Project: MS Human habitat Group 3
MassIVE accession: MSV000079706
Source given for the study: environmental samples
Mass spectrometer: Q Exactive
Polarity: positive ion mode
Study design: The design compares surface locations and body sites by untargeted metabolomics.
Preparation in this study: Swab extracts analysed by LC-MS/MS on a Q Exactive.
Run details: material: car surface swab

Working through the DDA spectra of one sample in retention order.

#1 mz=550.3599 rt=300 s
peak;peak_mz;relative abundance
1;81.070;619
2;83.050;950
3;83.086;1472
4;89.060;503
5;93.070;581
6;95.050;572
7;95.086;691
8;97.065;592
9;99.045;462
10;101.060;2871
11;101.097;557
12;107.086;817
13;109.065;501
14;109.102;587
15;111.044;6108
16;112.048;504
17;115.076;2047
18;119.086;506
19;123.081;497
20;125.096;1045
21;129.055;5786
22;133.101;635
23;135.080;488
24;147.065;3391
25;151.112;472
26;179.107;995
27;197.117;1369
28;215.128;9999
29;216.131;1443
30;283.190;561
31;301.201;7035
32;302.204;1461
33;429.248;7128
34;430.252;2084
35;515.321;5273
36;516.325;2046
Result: Likely formula C27H48O10 ([M+NH4]+, ion C27H52NO10+). Estimated probability 0.93.
Peak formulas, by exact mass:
  515.321 = C27H47O9+
  301.201 = C16H29O5+
  283.190 = C16H27O4+
  215.128 = C11H19O4+
  197.117 = C11H17O3+
  179.107 = C11H15O2+
  151.112 = C10H15O+
  147.065 = C6H11O4+
  133.101 = C10H13+
  129.055 = C6H9O3+
  119.086 = C9H11+
  115.076 = C6H11O2+
  111.044 = C6H7O2+
  109.102 = C8H13+
  109.065 = C7H9O+
  107.086 = C8H11+
  101.097 = C6H13O+
  101.060 = C5H9O2+
  99.045 = C5H7O2+
  97.065 = C6H9O+
  95.086 = C7H11+
  95.050 = C6H7O+
  93.070 = C7H9+
  89.060 = C4H9O2+
  83.086 = C6H11+
  83.050 = C5H7O+
  81.070 = C6H9+

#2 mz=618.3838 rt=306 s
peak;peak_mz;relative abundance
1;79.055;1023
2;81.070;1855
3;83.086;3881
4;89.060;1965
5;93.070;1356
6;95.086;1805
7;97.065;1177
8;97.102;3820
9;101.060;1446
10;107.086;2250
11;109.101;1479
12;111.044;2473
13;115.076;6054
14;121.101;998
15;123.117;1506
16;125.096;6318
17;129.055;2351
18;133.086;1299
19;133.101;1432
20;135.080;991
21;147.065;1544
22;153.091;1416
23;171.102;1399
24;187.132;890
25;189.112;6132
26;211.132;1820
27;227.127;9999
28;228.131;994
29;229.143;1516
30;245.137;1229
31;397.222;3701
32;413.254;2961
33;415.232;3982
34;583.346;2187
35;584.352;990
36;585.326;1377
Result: Likely formula C31H52O11 ([M+NH4]+, ion C31H56NO11+). Estimated probability 0.92.
Peak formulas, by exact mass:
  583.346 = C31H51O10+
  415.232 = C21H35O8+
  413.254 = C22H37O7+
  397.222 = C21H33O7+
  229.143 = C12H21O4+
  227.127 = C12H19O4+
  211.132 = C12H19O3+
  189.112 = C9H17O4+
  187.132 = C10H19O3+
  171.102 = C9H15O3+
  153.091 = C9H13O2+
  147.065 = C6H11O4+
  133.101 = C10H13+
  133.086 = C6H13O3+
  129.055 = C6H9O3+
  123.117 = C9H15+
  115.076 = C6H11O2+
  111.044 = C6H7O2+
  109.101 = C8H13+
  107.086 = C8H11+
  101.060 = C5H9O2+
  97.102 = C7H13+
  97.065 = C6H9O+
  95.086 = C7H11+
  93.070 = C7H9+
  89.060 = C4H9O2+
  83.086 = C6H11+
  81.070 = C6H9+
  79.055 = C6H7+

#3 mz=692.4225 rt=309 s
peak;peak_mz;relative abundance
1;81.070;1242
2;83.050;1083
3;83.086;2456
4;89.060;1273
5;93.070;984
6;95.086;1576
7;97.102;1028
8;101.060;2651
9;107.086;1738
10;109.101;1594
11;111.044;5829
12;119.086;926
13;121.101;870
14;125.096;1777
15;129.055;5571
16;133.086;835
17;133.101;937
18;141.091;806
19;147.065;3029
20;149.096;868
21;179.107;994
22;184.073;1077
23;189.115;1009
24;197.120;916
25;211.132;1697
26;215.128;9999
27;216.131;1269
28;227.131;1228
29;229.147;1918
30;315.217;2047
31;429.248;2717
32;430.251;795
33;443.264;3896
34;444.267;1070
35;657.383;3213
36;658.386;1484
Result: Likely formula C34H58O13 ([M+NH4]+, ion C34H62NO13+). Estimated probability 0.95.
Peak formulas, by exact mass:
  657.383 = C34H57O12+
  443.264 = C23H39O8+
  429.248 = C22H37O8+
  315.217 = C17H31O5+
  229.147 = C15H19NO+•
  227.131 = C15H17NO+•
  215.128 = C11H19O4+
  211.132 = C12H19O3+
  189.115 = C12H15NO+•
  184.073 = C9H12O4+•
  179.107 = C11H15O2+
  147.065 = C6H11O4+
  141.091 = C8H13O2+
  133.101 = C10H13+
  133.086 = C6H13O3+
  129.055 = C6H9O3+
  119.086 = C9H11+
  111.044 = C6H7O2+
  109.101 = C8H13+
  107.086 = C8H11+
  101.060 = C5H9O2+
  97.102 = C7H13+
  95.086 = C7H11+
  93.070 = C7H9+
  89.060 = C4H9O2+
  83.086 = C6H11+
  83.050 = C5H7O+
  81.070 = C6H9+

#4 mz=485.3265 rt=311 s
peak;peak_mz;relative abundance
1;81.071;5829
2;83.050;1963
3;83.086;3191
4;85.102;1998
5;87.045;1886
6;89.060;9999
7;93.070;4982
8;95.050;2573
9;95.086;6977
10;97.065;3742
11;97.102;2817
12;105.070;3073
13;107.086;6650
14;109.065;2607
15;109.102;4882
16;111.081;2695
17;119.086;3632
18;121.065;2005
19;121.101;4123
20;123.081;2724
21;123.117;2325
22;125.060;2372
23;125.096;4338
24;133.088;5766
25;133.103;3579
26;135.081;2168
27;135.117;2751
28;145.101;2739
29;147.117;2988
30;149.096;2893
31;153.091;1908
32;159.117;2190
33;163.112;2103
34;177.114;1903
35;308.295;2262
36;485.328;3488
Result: Best ion formula, uncertain: C30H45O5+. Estimated probability 0.78.
Peak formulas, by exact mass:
  485.328 = precursor
  163.112 = C11H15O+
  159.117 = C12H15+
  153.091 = C9H13O2+
  147.117 = C11H15+
  145.101 = C11H13+
  135.117 = C10H15+
  125.060 = C7H9O2+
  123.117 = C9H15+
  121.065 = C8H9O+
  119.086 = C9H11+
  111.081 = C7H11O+
  109.102 = C8H13+
  109.065 = C7H9O+
  107.086 = C8H11+
  105.070 = C8H9+
  97.102 = C7H13+
  97.065 = C6H9O+
  95.086 = C7H11+
  95.050 = C6H7O+
  93.070 = C7H9+
  87.045 = C4H7O2+
  85.102 = C6H13+
  83.086 = C6H11+
  83.050 = C5H7O+
  81.071 = C6H9+

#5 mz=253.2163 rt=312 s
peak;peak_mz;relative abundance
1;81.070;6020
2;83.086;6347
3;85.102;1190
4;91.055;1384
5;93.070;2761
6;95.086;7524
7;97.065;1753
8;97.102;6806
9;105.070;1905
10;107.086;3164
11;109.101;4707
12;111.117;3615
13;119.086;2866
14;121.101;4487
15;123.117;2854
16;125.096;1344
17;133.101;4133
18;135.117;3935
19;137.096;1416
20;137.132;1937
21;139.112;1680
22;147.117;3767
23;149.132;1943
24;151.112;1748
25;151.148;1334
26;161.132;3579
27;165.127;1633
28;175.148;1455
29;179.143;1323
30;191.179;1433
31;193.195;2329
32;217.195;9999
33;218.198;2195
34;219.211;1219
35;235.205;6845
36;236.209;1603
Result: Composition C16H29O2+; not identified further. Likely class: Fatty Acyls. Estimated probability 1.00.
Peak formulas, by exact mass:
  235.205 = C16H27O+
  217.195 = C16H25+
  193.195 = C14H25+
  191.179 = C14H23+
  179.143 = C12H19O+
  175.148 = C13H19+
  165.127 = C11H17O+
  151.148 = C11H19+
  151.112 = C10H15O+
  149.132 = C11H17+
  139.112 = C9H15O+
  137.132 = C10H17+
  137.096 = C9H13O+
  135.117 = C10H15+
  133.101 = C10H13+
  123.117 = C9H15+
  119.086 = C9H11+
  111.117 = C8H15+
  109.101 = C8H13+
  107.086 = C8H11+
  105.070 = C8H9+
  97.102 = C7H13+
  97.065 = C6H9O+
  95.086 = C7H11+
  93.070 = C7H9+
  91.055 = C7H7+
  85.102 = C6H13+
  83.086 = C6H11+
  81.070 = C6H9+

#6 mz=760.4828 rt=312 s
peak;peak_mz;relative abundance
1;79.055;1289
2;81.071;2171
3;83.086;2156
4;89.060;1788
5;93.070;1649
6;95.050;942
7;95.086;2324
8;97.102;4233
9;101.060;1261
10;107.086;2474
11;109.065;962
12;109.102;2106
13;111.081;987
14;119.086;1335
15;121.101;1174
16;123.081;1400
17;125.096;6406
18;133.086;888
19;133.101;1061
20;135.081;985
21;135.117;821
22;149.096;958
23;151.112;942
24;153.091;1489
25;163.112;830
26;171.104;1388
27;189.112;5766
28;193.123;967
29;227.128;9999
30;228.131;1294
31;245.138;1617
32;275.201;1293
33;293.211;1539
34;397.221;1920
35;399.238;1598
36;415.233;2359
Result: Likely formula C39H66O13 ([M+NH4]+, ion C39H70NO13+). Estimated probability 0.94.
Peak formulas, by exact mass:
  415.233 = C21H35O8+
  399.238 = C21H35O7+
  397.221 = C21H33O7+
  293.211 = C18H29O3+
  275.201 = C18H27O2+
  245.138 = C12H21O5+
  227.128 = C12H19O4+
  193.123 = C12H17O2+
  189.112 = C9H17O4+
  171.104 = C12H13N+•
  163.112 = C11H15O+
  153.091 = C9H13O2+
  151.112 = C10H15O+
  135.117 = C10H15+
  133.101 = C10H13+
  133.086 = C6H13O3+
  119.086 = C9H11+
  111.081 = C7H11O+
  109.102 = C8H13+
  109.065 = C7H9O+
  107.086 = C8H11+
  101.060 = C5H9O2+
  97.102 = C7H13+
  95.086 = C7H11+
  95.050 = C6H7O+
  93.070 = C7H9+
  89.060 = C4H9O2+
  83.086 = C6H11+
  81.071 = C6H9+
  79.055 = C6H7+

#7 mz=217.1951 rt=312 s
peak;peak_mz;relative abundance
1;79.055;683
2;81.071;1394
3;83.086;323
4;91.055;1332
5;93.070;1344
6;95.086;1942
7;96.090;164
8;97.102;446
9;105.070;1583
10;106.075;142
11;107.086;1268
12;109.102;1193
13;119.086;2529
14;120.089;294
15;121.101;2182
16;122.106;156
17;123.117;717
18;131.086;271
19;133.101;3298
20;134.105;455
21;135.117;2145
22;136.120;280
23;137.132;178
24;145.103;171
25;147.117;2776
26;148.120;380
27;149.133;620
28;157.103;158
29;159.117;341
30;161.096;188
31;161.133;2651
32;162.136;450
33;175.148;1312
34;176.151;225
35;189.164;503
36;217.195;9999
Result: Composition C16H25+; not identified further. Estimated probability 1.00.
Peak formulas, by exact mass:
  217.195 = precursor
  189.164 = C14H21+
  175.148 = C13H19+
  161.133 = C12H17+
  159.117 = C12H15+
  149.133 = C11H17+
  147.117 = C11H15+
  137.132 = C10H17+
  135.117 = C10H15+
  133.101 = C10H13+
  131.086 = C10H11+
  123.117 = C9H15+
  119.086 = C9H11+
  109.102 = C8H13+
  107.086 = C8H11+
  105.070 = C8H9+
  97.102 = C7H13+
  95.086 = C7H11+
  93.070 = C7H9+
  91.055 = C7H7+
  83.086 = C6H11+
  81.071 = C6H9+
  79.055 = C6H7+

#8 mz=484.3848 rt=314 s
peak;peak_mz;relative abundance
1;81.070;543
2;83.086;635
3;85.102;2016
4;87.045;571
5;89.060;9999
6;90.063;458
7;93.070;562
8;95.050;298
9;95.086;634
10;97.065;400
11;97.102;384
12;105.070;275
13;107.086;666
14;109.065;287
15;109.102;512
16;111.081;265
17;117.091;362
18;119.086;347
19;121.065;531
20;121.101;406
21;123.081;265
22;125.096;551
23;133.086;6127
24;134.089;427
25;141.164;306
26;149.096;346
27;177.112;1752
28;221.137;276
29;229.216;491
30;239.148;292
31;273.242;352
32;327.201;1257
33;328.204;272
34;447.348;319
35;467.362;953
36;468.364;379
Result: Likely formula C24H50O8 ([M+NH4]+, ion C24H54NO8+). Likely class: Organooxygen compounds. Estimated probability 0.99.
Ranked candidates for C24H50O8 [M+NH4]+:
  CCCCCCCCCCOCCOCCOCCOCCOCCOCCOCCO (0.50)
  not listed (0.50)
Peak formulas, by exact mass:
  327.201 = C14H31O8+
  229.216 = C14H29O2+
  177.112 = C8H17O4+
  133.086 = C6H13O3+
  121.065 = C8H9O+
  109.102 = C8H13+
  107.086 = C8H11+
  97.065 = C6H9O+
  95.086 = C7H11+
  93.070 = C7H9+
  89.060 = C4H9O2+
  87.045 = C4H7O2+
  85.102 = C6H13+
  83.086 = C6H11+
  81.070 = C6H9+

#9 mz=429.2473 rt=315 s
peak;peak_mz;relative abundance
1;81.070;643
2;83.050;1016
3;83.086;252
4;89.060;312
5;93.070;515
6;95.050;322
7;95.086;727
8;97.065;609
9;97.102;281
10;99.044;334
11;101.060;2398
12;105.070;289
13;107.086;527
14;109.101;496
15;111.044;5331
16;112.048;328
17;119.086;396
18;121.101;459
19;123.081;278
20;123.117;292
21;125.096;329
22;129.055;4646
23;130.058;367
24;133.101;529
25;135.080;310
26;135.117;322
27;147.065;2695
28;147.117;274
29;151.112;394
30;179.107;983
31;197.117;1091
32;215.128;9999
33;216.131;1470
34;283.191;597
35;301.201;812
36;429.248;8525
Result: Composition C22H37O8+; not identified further. Estimated probability 0.99.
Peak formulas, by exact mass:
  429.248 = precursor
  301.201 = C16H29O5+
  283.191 = C16H27O4+
  215.128 = C11H19O4+
  197.117 = C11H17O3+
  179.107 = C11H15O2+
  147.065 = C6H11O4+
  133.101 = C10H13+
  129.055 = C6H9O3+
  111.044 = C6H7O2+
  109.101 = C8H13+
  107.086 = C8H11+
  101.060 = C5H9O2+
  97.065 = C6H9O+
  95.086 = C7H11+
  93.070 = C7H9+
  83.050 = C5H7O+
  81.070 = C6H9+

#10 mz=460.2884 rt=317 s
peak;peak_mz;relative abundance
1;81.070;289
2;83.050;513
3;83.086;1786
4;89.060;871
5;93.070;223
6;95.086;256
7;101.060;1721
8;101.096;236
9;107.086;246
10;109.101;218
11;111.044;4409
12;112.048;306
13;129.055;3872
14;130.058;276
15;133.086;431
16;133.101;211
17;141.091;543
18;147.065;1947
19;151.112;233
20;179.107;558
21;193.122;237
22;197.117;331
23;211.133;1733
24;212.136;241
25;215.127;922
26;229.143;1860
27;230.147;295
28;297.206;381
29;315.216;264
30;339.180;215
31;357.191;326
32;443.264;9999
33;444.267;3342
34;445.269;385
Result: Likely formula C23H38O8 ([M+NH4]+, ion C23H42NO8+). Estimated probability 0.97.
Ranked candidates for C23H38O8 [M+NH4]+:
  CC1(C)COC(=O)CCCCC(=O)OCCCCCCOC(=O)CCCCC(=O)OC1 (0.17)
  CC1(C)CCOC(=O)CCCCC(=O)OCC(C)(C)COC(=O)CCCCC(=O)OC1 (in silico) (0.10)
  not listed (0.73)
Peak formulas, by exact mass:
  443.264 = C23H39O8+
  229.143 = C12H21O4+
  215.127 = C11H19O4+
  211.133 = C12H19O3+
  179.107 = C11H15O2+
  147.065 = C6H11O4+
  141.091 = C8H13O2+
  133.086 = C6H13O3+
  129.055 = C6H9O3+
  111.044 = C6H7O2+
  101.060 = C5H9O2+
  89.060 = C4H9O2+
  83.086 = C6H11+
  83.050 = C5H7O+

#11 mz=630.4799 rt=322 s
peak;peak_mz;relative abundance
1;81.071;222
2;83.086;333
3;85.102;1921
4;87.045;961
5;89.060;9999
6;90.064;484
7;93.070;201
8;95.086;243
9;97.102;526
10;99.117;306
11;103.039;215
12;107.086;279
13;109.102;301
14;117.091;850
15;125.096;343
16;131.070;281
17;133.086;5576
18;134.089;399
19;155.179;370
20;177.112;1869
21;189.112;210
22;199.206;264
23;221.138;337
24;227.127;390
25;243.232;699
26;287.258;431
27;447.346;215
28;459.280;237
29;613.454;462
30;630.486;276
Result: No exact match. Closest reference: Polidocanol, CCCCCCCCCCCCOCCOCCOCCOCCOCCOCCOCCOCCOCCO ([M+NH4]+ 600.4681), shifted by +30.0106 (+CH2O). Ion C31H68NO11+, neutral C31H64O11. The scaffold is a hypothesis.
Peak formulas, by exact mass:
  630.486 = precursor
  613.454 = C31H65O11+
  287.258 = C17H35O3+
  243.232 = C15H31O2+
  221.138 = C10H21O5+
  199.206 = C13H27O+
  177.112 = C8H17O4+
  133.086 = C6H13O3+
  131.070 = C6H11O3+
  117.091 = C6H13O2+
  99.117 = C7H15+
  97.102 = C7H13+
  89.060 = C4H9O2+
  87.045 = C4H7O2+
  85.102 = C6H13+
  83.086 = C6H11+

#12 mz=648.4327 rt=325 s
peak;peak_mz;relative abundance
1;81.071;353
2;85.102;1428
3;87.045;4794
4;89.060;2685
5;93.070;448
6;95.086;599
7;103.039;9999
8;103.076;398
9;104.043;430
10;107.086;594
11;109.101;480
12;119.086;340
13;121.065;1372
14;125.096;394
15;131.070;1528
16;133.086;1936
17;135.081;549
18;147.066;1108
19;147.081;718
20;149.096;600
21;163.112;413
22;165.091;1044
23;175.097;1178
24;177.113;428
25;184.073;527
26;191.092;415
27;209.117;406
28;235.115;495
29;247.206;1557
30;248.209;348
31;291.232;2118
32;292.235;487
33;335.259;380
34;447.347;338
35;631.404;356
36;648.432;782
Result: Likely formula C33H58O11 ([M+NH4]+, ion C33H62NO11+). Likely class: Phenol ethers. Estimated probability 0.97.
Ranked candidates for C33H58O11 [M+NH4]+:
  CCCCCCCCCc1ccc(OCCOCCOCCOCCOCCOCCOCCOCCOCC(=O)O)cc1 (in silico) (0.11)
  CCC(C)CCC(CC)c1ccc(OCCOCCOCCOCCOCCOCCOCCOCCOCC(=O)O)cc1 (0.05)
  not listed (0.84)
Peak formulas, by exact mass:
  648.432 = precursor
  291.232 = C19H31O2+
  247.206 = C17H27O+
  209.117 = C12H17O3+
  191.092 = C8H15O5+
  177.113 = C8H17O4+
  175.097 = C8H15O4+
  165.091 = C10H13O2+
  163.112 = C11H15O+
  147.081 = C10H11O+
  147.066 = C6H11O4+
  133.086 = C6H13O3+
  131.070 = C6H11O3+
  121.065 = C8H9O+
  109.101 = C8H13+
  107.086 = C8H11+
  103.039 = C4H7O3+
  95.086 = C7H11+
  93.070 = C7H9+
  89.060 = C4H9O2+
  87.045 = C4H7O2+
  85.102 = C6H13+

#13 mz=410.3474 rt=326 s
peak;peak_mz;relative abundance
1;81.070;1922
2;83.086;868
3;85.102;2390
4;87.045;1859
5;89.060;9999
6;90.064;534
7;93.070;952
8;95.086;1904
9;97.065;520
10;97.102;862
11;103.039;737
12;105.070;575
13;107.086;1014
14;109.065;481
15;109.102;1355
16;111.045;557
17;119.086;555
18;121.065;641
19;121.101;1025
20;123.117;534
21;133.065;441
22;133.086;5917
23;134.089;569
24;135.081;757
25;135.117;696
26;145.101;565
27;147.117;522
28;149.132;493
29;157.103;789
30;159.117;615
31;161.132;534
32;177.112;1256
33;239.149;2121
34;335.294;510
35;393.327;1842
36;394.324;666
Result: Likely formula C21H44O6 ([M+NH4]+, ion C21H48NO6+). Likely class: Organooxygen compounds. Estimated probability 0.92.
Ranked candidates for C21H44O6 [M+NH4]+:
  2-[2-[2-[2-(2-undecoxyethoxy)ethoxy]ethoxy]ethoxy]ethanol, CCCCCCCCCCCOCCOCCOCCOCCOCCO (0.22)
  CCCCCCCCCC(C)OCCOCCOCCOCCOCCO (0.13)
  not listed (0.65)
Peak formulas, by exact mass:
  239.149 = C10H23O6+
  161.132 = C12H17+
  159.117 = C12H15+
  149.132 = C11H17+
  147.117 = C11H15+
  145.101 = C11H13+
  135.117 = C10H15+
  133.065 = C9H9O+
  123.117 = C9H15+
  121.065 = C8H9O+
  119.086 = C9H11+
  111.045 = C6H7O2+
  109.102 = C8H13+
  109.065 = C7H9O+
  107.086 = C8H11+
  105.070 = C8H9+
  103.039 = C4H7O3+
  97.102 = C7H13+
  97.065 = C6H9O+
  95.086 = C7H11+
  93.070 = C7H9+
  87.045 = C4H7O2+
  85.102 = C6H13+
  83.086 = C6H11+
  81.070 = C6H9+

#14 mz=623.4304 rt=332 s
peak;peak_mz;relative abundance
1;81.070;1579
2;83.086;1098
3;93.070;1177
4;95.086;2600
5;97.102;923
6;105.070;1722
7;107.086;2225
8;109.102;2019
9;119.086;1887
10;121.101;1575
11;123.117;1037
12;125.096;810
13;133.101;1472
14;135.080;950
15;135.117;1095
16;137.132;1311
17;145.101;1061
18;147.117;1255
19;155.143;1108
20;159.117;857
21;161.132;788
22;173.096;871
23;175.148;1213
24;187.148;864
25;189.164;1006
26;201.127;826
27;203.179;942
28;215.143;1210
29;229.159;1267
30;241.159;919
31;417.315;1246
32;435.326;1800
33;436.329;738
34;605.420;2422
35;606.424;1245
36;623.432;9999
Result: Composition C39H59O6+; not identified further. Estimated probability 0.97.
Peak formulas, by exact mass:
  623.432 = precursor
  605.420 = C39H57O5+
  435.326 = C30H43O2+
  417.315 = C30H41O+
  241.159 = C17H21O+
  229.159 = C16H21O+
  215.143 = C15H19O+
  203.179 = C15H23+
  201.127 = C14H17O+
  189.164 = C14H21+
  187.148 = C14H19+
  175.148 = C13H19+
  173.096 = C12H13O+
  161.132 = C12H17+
  159.117 = C12H15+
  155.143 = C10H19O+
  147.117 = C11H15+
  145.101 = C11H13+
  137.132 = C10H17+
  135.117 = C10H15+
  133.101 = C10H13+
  123.117 = C9H15+
  119.086 = C9H11+
  109.102 = C8H13+
  107.086 = C8H11+
  105.070 = C8H9+
  97.102 = C7H13+
  95.086 = C7H11+
  93.070 = C7H9+
  83.086 = C6H11+
  81.070 = C6H9+

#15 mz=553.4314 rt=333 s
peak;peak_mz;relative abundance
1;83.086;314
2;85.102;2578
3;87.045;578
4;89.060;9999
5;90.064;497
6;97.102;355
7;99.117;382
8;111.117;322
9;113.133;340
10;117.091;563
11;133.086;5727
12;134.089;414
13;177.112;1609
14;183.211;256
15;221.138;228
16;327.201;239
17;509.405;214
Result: Composition C29H61O9+; not identified further. Likely class: Organooxygen compounds. Estimated probability 0.98.
Peak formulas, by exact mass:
  177.112 = C8H17O4+
  133.086 = C6H13O3+
  117.091 = C6H13O2+
  89.060 = C4H9O2+
  87.045 = C4H7O2+
  85.102 = C6H13+

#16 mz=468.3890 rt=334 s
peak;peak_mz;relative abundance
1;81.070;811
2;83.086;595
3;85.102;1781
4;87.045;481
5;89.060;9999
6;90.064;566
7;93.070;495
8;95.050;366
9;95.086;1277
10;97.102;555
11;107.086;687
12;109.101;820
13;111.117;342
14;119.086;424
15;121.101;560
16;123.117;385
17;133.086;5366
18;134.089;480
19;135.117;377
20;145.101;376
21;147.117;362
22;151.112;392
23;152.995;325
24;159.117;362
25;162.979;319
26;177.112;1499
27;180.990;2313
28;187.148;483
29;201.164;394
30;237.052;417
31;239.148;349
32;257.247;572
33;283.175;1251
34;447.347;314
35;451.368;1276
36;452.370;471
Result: Likely formula C24H50O7 ([M+NH4]+, ion C24H54NO7+). Likely class: Organooxygen compounds. Estimated probability 0.92.
Ranked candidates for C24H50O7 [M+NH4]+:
  Hexaethylene glycol monododecyl ether, CCCCCCCCCCCCOCCOCCOCCOCCOCCOCCO (0.44)
  not listed (0.56)
Peak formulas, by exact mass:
  283.175 = C12H27O7+
  257.247 = C16H33O2+
  187.148 = C14H19+
  119.086 = C9H11+
  109.101 = C8H13+
  107.086 = C8H11+
  97.102 = C7H13+
  95.086 = C7H11+
  93.070 = C7H9+
  87.045 = C4H7O2+
  85.102 = C6H13+
  83.086 = C6H11+
  81.070 = C6H9+

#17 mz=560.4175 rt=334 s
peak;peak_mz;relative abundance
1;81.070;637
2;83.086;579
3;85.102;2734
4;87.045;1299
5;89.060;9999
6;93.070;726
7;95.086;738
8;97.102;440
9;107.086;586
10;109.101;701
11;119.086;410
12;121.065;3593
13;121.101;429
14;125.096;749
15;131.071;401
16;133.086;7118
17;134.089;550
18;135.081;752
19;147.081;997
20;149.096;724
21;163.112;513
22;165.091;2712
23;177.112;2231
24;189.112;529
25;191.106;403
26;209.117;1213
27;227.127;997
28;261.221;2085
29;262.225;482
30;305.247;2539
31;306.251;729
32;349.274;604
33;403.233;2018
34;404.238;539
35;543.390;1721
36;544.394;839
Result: Likely formula C30H54O8 ([M+NH4]+, ion C30H58NO8+). Estimated probability 0.97.
Peak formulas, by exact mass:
  543.390 = C30H55O8+
  403.233 = C20H35O8+
  305.247 = C20H33O2+
  261.221 = C18H29O+
  227.127 = C12H19O4+
  209.117 = C12H17O3+
  191.106 = C12H15O2+
  189.112 = C9H17O4+
  165.091 = C10H13O2+
  163.112 = C11H15O+
  147.081 = C10H11O+
  131.071 = C6H11O3+
  121.065 = C8H9O+
  119.086 = C9H11+
  109.101 = C8H13+
  107.086 = C8H11+
  97.102 = C7H13+
  95.086 = C7H11+
  93.070 = C7H9+
  87.045 = C4H7O2+
  85.102 = C6H13+
  83.086 = C6H11+
  81.070 = C6H9+

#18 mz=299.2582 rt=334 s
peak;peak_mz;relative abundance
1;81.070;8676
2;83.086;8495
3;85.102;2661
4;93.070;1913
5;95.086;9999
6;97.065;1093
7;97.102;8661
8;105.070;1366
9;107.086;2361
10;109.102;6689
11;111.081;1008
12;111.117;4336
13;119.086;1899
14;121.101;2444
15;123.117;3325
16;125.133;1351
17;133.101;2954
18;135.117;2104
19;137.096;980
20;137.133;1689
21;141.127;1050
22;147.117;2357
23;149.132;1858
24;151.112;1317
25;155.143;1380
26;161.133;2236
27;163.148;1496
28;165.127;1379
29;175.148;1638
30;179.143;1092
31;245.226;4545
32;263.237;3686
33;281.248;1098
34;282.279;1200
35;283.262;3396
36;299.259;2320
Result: Composition C18H35O3+; not identified further. Estimated probability 1.00.
Peak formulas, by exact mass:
  299.259 = precursor
  281.248 = C18H33O2+
  263.237 = C18H31O+
  245.226 = C18H29+
  163.148 = C12H19+
  161.133 = C12H17+
  155.143 = C10H19O+
  151.112 = C10H15O+
  149.132 = C11H17+
  147.117 = C11H15+
  141.127 = C9H17O+
  137.133 = C10H17+
  137.096 = C9H13O+
  135.117 = C10H15+
  133.101 = C10H13+
  125.133 = C9H17+
  123.117 = C9H15+
  119.086 = C9H11+
  111.117 = C8H15+
  111.081 = C7H11O+
  109.102 = C8H13+
  107.086 = C8H11+
  105.070 = C8H9+
  97.102 = C7H13+
  97.065 = C6H9O+
  95.086 = C7H11+
  93.070 = C7H9+
  85.102 = C6H13+
  83.086 = C6H11+
  81.070 = C6H9+
